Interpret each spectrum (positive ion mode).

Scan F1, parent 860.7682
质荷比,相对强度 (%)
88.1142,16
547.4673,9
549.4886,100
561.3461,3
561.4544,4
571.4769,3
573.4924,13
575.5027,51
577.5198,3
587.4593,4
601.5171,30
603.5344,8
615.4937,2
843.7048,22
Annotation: The ion is C54H102NO6+. Estimated probability 0.95. Elutes at 9.6 min.
Annotated peaks: 549.4886 C35H65O4+; 575.5027 C37H67O4+; 601.5171 C39H69O4+; 603.5344 C39H71O4+

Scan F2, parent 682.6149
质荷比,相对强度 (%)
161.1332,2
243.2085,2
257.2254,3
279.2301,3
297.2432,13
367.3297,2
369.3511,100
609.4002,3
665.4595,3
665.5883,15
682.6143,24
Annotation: Lipid CE 18:2;O (C45H76O3, [M+NH4]+); chains and positions are not fixed. Estimated probability 0.98. Elutes at 9.7 min.
Annotated peaks: 297.2432 C18H33O3+; 369.3511 C27H45+; 665.5883 C45H77O3+; 682.6143 C45H80NO3+ precursor

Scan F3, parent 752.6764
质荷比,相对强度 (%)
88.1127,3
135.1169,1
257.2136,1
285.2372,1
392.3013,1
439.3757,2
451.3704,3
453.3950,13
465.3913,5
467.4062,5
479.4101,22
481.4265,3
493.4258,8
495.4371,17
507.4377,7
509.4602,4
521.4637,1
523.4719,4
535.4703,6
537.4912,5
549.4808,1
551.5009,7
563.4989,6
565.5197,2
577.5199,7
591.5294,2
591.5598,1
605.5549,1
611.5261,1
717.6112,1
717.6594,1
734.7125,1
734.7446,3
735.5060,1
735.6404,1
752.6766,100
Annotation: The ion is C46H90NO6+. Estimated probability 1.00. Elutes at 9.7 min.
Annotated peaks: 439.3757 C27H51O4+; 453.3950 C28H53O4+; 465.3913 C29H53O4+; 479.4101 C30H55O4+; 481.4265 C30H57O4+; 493.4258 C31H57O4+; 507.4377 C32H59O4+; 523.4719 C33H63O4+; 535.4703 C34H63O4+; 537.4912 C34H65O4+; 551.5009 C35H67O4+; 565.5197 C36H69O4+; 577.5199 C37H69O4+; 611.5261 C37H71O6+; 752.6766 C46H90NO6+ precursor

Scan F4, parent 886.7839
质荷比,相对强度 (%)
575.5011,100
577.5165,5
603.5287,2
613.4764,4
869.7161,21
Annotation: Likely formula C56H100O6 ([M+NH4]+, ion C56H104NO6+). Estimated probability 0.99. Elutes at 9.7 min.
Annotated peaks: 575.5011 C37H67O4+; 577.5165 C37H69O4+

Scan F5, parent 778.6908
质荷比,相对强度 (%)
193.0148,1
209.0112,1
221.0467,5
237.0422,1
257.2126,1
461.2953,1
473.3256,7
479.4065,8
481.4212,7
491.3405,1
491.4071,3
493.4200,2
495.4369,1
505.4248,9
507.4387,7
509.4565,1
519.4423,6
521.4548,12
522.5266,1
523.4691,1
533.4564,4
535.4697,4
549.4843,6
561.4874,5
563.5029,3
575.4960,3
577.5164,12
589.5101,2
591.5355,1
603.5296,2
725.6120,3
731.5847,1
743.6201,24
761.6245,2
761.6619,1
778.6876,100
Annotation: triacylglycerol; TG 45:2; C48H88O6; [M+NH4]+. Elutes at 9.7 min.
Annotated peaks: 491.4071 C31H55O4+; 505.4248 C32H57O4+; 507.4387 C32H59O4+; 509.4565 C32H61O4+; 519.4423 C33H59O4+; 521.4548 C33H61O4+; 522.5266 C34H68NO2+; 533.4564 C34H61O4+; 535.4697 C34H63O4+; 561.4874 C36H65O4+; 563.5029 C36H67O4+; 577.5164 C37H69O4+; 591.5355 C38H71O4+; 778.6876 C48H92NO6+ precursor

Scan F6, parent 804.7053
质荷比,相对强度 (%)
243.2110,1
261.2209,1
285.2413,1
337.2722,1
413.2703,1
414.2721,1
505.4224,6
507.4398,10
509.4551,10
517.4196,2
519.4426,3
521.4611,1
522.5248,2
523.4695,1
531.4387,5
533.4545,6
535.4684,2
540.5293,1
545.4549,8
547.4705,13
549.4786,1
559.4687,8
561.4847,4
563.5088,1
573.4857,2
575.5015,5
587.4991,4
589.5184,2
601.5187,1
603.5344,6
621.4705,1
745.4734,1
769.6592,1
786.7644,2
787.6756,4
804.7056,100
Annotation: Level 3: TG 47:3 | C50H90O6 | [M+NH4]+. Elutes at 9.8 min.
Annotated peaks: 261.2209 C18H29O+; 285.2413 C17H33O3+; 337.2722 C21H37O3+; 413.2703 C26H37O4+; 505.4224 C32H57O4+; 507.4398 C32H59O4+; 509.4551 C32H61O4+; 519.4426 C33H59O4+; 522.5248 C34H68NO2+; 523.4695 C33H63O4+; 531.4387 C34H59O4+; 533.4545 C34H61O4+; 545.4549 C35H61O4+; 547.4705 C35H63O4+; 559.4687 C36H63O4+; 561.4847 C36H65O4+; 573.4857 C37H65O4+; 575.5015 C37H67O4+; 589.5184 C38H69O4+; 601.5187 C39H69O4+; 603.5344 C39H71O4+; 804.7056 C50H94NO6+ precursor

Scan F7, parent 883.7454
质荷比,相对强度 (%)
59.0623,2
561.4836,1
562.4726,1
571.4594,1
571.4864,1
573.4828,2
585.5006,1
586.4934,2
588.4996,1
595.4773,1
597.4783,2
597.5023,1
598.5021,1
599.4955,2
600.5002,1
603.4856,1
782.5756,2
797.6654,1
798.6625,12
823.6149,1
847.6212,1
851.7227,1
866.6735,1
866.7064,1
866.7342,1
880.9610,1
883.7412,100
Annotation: Unknown. Elutes at 9.8 min.

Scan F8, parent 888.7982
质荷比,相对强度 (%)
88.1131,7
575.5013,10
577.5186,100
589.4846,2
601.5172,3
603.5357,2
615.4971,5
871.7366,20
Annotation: Likely formula C56H102O6 ([M+NH4]+, ion C56H106NO6+). Estimated probability 0.91. Elutes at 9.9 min.
Annotated peaks: 575.5013 C37H67O4+; 577.5186 C37H69O4+

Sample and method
Source: Rattus norvegicus
Sample: material: plasma; method: RP LC-QTOF
Study: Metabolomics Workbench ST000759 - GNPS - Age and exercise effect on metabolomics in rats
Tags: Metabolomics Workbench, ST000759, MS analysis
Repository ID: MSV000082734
